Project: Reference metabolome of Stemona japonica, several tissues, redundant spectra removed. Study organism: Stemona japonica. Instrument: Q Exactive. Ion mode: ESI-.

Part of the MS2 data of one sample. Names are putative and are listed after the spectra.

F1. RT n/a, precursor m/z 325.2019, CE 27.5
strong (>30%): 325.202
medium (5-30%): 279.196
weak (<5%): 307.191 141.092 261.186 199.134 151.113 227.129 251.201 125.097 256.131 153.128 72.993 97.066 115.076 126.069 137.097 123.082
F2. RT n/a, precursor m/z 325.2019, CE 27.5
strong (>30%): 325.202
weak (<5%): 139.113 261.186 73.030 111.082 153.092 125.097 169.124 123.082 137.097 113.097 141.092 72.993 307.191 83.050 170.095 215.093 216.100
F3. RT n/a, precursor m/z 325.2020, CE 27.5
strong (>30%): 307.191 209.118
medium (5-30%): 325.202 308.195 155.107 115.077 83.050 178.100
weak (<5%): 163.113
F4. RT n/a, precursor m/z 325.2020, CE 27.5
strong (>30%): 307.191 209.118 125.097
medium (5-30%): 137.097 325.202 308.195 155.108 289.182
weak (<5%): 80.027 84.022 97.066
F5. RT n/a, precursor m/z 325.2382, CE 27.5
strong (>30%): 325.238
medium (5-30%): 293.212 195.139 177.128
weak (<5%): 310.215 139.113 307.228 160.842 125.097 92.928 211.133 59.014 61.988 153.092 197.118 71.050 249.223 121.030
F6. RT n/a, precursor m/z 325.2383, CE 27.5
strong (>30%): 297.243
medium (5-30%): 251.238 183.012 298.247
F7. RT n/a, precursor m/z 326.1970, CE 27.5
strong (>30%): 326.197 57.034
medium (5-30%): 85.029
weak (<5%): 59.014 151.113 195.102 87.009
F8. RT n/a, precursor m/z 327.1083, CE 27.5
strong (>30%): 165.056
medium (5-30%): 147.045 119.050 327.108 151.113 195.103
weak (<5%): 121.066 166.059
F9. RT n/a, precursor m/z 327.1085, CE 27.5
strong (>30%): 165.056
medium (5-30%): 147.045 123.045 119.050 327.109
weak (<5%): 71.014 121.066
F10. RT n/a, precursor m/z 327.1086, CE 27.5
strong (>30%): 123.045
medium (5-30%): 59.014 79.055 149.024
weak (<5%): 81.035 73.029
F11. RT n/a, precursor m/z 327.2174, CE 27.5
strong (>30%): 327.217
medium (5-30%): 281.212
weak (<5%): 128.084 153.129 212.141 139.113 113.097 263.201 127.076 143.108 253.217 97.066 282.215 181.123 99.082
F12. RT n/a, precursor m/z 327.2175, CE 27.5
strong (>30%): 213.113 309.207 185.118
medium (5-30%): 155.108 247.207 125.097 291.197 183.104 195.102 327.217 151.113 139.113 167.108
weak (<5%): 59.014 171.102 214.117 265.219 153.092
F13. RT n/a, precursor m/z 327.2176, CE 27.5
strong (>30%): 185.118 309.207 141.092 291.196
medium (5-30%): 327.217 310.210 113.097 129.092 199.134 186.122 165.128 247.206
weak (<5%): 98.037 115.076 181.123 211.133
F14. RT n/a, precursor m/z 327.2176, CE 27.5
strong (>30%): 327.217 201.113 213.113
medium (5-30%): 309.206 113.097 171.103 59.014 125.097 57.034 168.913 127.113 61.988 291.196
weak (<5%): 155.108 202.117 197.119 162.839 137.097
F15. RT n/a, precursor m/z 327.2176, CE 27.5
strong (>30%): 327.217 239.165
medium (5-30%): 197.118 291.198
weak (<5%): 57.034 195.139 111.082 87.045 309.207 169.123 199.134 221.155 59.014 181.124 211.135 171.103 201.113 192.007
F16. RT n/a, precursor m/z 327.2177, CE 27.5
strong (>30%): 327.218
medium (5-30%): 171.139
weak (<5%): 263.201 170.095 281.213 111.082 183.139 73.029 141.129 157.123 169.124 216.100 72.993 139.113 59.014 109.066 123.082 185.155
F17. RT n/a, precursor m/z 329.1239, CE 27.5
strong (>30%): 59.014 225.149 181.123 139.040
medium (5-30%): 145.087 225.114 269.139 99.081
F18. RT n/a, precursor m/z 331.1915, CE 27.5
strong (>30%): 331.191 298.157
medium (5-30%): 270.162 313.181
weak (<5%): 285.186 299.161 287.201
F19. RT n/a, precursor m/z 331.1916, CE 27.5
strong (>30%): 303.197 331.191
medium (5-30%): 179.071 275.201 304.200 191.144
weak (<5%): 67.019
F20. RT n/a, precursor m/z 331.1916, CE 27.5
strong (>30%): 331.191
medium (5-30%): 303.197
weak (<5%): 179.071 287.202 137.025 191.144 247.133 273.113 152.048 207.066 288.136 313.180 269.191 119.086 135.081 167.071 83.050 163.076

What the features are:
F1 (325.2019): Ion formula C18H29O5-; adduct and structure open.
Peaks:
72.993 = C2HO3-
97.066 = C6H9O-
115.076 = C6H11O2-
123.082 = C8H11O-
125.097 = C8H13O-
137.097 = C9H13O-
141.092 = C8H13O2-
151.113 = C10H15O-
153.128 = C10H17O-
199.134 = C11H19O3-
227.129 = C12H19O4- loss of C6H10O
251.201 = C16H27O2- loss of C2H2O3
256.131 = C13H20O5-•
261.186 = C17H25O2- loss of CH2O2 + H2O
279.196 = C17H27O3- loss of CH2O2
307.191 = C18H27O4- loss of H2O
325.202 = C18H29O5- precursor
F2 (325.2019): Ion formula C18H29O5-; adduct and structure open.
Peaks:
72.993 = C2HO3-
73.030 = C3H5O2-
83.050 = C5H7O-
111.082 = C7H11O-
113.097 = C7H13O-
123.082 = C8H11O-
125.097 = C8H13O-
137.097 = C9H13O-
139.113 = C9H15O-
141.092 = C8H13O2-
153.092 = C9H13O2-
169.124 = C10H17O2-
215.093 = C10H15O5-
261.186 = C17H25O2- loss of CH2O2 + H2O
307.191 = C18H27O4- loss of H2O
325.202 = C18H29O5- precursor
F3 (325.2020): Ion formula C18H29O5-; adduct and structure open. Likely class: Fatty Acyls.
Peaks:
83.050 = C5H7O-
115.077 = C6H11O2-
155.107 = C9H15O2-
163.113 = C11H15O-
209.118 = C12H17O3-
307.191 = C18H27O4- loss of H2O
325.202 = C18H29O5- precursor
F4 (325.2020): Ion formula C18H29O5-; adduct and structure open. Likely class: Fatty Acyls.
Peaks:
97.066 = C6H9O-
125.097 = C8H13O-
137.097 = C9H13O-
155.108 = C9H15O2-
209.118 = C12H17O3-
289.182 = C18H25O3- loss of 2 H2O
307.191 = C18H27O4- loss of H2O
325.202 = C18H29O5- precursor
F5 (325.2382): Ion formula C19H33O4-; adduct and structure open. Likely class: Fatty Acyls.
Peaks:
59.014 = C2H3O2-
71.050 = C4H7O-
121.030 = C7H5O2-
125.097 = C8H13O-
139.113 = C9H15O-
153.092 = C9H13O2-
177.128 = C12H17O-
195.139 = C12H19O2-
197.118 = C11H17O3-
211.133 = C12H19O3-
249.223 = C17H29O- loss of C2H4O3
293.212 = C18H29O3- loss of CH4O
307.228 = C19H31O3- loss of H2O
310.215 = C18H30O4-•
325.238 = C19H33O4- precursor
F6 (325.2383): Ion formula C19H33O4-; adduct and structure open. Likely class: Fatty Acyls.
Peaks:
251.238 = C17H31O- loss of C2H2O3
297.243 = C18H33O3- loss of CO
F7 (326.1970): Best ion formula, uncertain: C17H28NO5-.
Peaks:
57.034 = C3H5O-
59.014 = C2H3O2-
85.029 = C4H5O2-
87.009 = C3H3O3-
151.113 = C10H15O-
195.102 = C11H15O3-
326.197 = C17H28NO5- precursor
F8 (327.1083): Ion C15H19O8-, likely [M-H]- of C15H20O8; structure open.
Peaks:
119.050 = C8H7O-
121.066 = C8H9O-
147.045 = C9H7O2-
151.113 = C10H15O-
165.056 = C9H9O3-
195.103 = C11H15O3-
327.108 = C15H19O8- precursor
F9 (327.1085): Ion C15H19O8-, likely [M-H]- of C15H20O8; structure open.
Peaks:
71.014 = C3H3O2-
119.050 = C8H7O-
121.066 = C8H9O-
123.045 = C7H7O2-
147.045 = C9H7O2-
165.056 = C9H9O3-
327.109 = C15H19O8- precursor
F10 (327.1086): Ion C15H19O8-, likely [M-H]- of C15H20O8; structure open. Likely class: Organooxygen compounds.
Peaks:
59.014 = C2H3O2-
73.029 = C3H5O2-
79.055 = C6H7-
81.035 = C5H5O-
123.045 = C7H7O2-
149.024 = C8H5O3-
Ranked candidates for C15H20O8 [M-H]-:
CC(=O)OCC1OC(Oc2cc(C)cc(O)c2)C(O)C(O)C1O (in silico): 0.13
something else: 0.87
F11 (327.2174): Ion formula C18H31O5-; adduct and structure open.
Peaks:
97.066 = C6H9O-
99.082 = C6H11O-
113.097 = C7H13O-
127.076 = C7H11O2-
139.113 = C9H15O-
143.108 = C8H15O2-
153.129 = C10H17O-
181.123 = C11H17O2-
253.217 = C16H29O2- loss of C2H2O3
263.201 = C17H27O2- loss of CH2O2 + H2O
281.212 = C17H29O3- loss of CH2O2
327.217 = C18H31O5- precursor
F12 (327.2175): Ion formula C18H31O5-; adduct and structure open.
Peaks:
59.014 = C2H3O2-
125.097 = C8H13O-
139.113 = C9H15O-
151.113 = C10H15O-
153.092 = C9H13O2-
155.108 = C9H15O2-
167.108 = C10H15O2-
171.102 = C9H15O3-
183.104 = C10H15O3-
185.118 = C10H17O3-
195.102 = C11H15O3-
213.113 = C11H17O4-
247.207 = C17H27O- loss of CH4O4
291.197 = C18H27O3- loss of 2 H2O
309.207 = C18H29O4- loss of H2O
327.217 = C18H31O5- precursor
F13 (327.2176): Ion formula C18H31O5-; adduct and structure open.
Peaks:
113.097 = C7H13O-
115.076 = C6H11O2-
129.092 = C7H13O2-
141.092 = C8H13O2-
165.128 = C11H17O-
181.123 = C11H17O2-
185.118 = C10H17O3-
199.134 = C11H19O3-
211.133 = C12H19O3-
247.206 = C17H27O- loss of CH4O4
291.196 = C18H27O3- loss of 2 H2O
309.207 = C18H29O4- loss of H2O
327.217 = C18H31O5- precursor
F14 (327.2176): Ion formula C18H31O5-; adduct and structure open. Likely class: Fatty Acyls.
Peaks:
57.034 = C3H5O-
59.014 = C2H3O2-
113.097 = C7H13O-
125.097 = C8H13O-
127.113 = C8H15O-
137.097 = C9H13O-
155.108 = C9H15O2-
171.103 = C9H15O3-
197.119 = C11H17O3-
201.113 = C10H17O4-
213.113 = C11H17O4-
291.196 = C18H27O3- loss of 2 H2O
309.206 = C18H29O4- loss of H2O
327.217 = C18H31O5- precursor
F15 (327.2176): Ion formula C18H31O5-; adduct and structure open. Likely class: Fatty Acyls.
Peaks:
57.034 = C3H5O-
59.014 = C2H3O2-
87.045 = C4H7O2-
111.082 = C7H11O-
169.123 = C10H17O2-
171.103 = C9H15O3-
181.124 = C11H17O2-
195.139 = C12H19O2-
197.118 = C11H17O3-
199.134 = C11H19O3-
201.113 = C10H17O4-
211.135 = C12H19O3-
221.155 = C14H21O2-
239.165 = C14H23O3- loss of C4H8O2
291.198 = C18H27O3- loss of 2 H2O
309.207 = C18H29O4- loss of H2O
327.217 = C18H31O5- precursor
F16 (327.2177): Ion formula C18H31O5-; adduct and structure open.
Peaks:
59.014 = C2H3O2-
72.993 = C2HO3-
73.029 = C3H5O2-
109.066 = C7H9O-
111.082 = C7H11O-
123.082 = C8H11O-
139.113 = C9H15O-
141.129 = C9H17O-
157.123 = C9H17O2-
169.124 = C10H17O2-
171.139 = C10H19O2-
183.139 = C11H19O2-
185.155 = C11H21O2-
263.201 = C17H27O2- loss of CH2O2 + H2O
281.213 = C17H29O3- loss of CH2O2
327.218 = C18H31O5- precursor
F17 (329.1239): Ion formula C15H21O8-; adduct and structure open.
Peaks:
59.014 = C2H3O2-
99.081 = C6H11O-
139.040 = C7H7O3-
145.087 = C7H13O3-
181.123 = C11H17O2-
225.114 = C12H17O4-
F18 (331.1915): Ion formula C20H27O4-; adduct and structure open. Likely class: Prenol lipids.
Peaks:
270.162 = C18H22O2-•
285.186 = C19H25O2- loss of CH2O2
287.201 = C19H27O2- loss of CO2
298.157 = C19H22O3-•
313.181 = C20H25O3- loss of H2O
331.191 = C20H27O4- precursor
F19 (331.1916): Ion formula C20H27O4-; adduct and structure open.
Peaks:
67.019 = C4H3O-
179.071 = C10H11O3-
191.144 = C13H19O-
275.201 = C18H27O2- loss of C2O2
303.197 = C19H27O3- loss of CO
331.191 = C20H27O4- precursor
F20 (331.1916): Ion formula C20H27O4-; adduct and structure open.
Peaks:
83.050 = C5H7O-
119.086 = C9H11-
135.081 = C9H11O-
137.025 = C7H5O3-
152.048 = C8H8O3-•
163.076 = C10H11O2-
167.071 = C9H11O3-
179.071 = C10H11O3-
191.144 = C13H19O-
207.066 = C11H11O4-
247.133 = C15H19O3- loss of C5H8O
269.191 = C19H25O- loss of CH2O3
273.113 = C16H17O4- loss of C4H10
287.202 = C19H27O2- loss of CO2
288.136 = C17H20O4-•
303.197 = C19H27O3- loss of CO
331.191 = C20H27O4- precursor
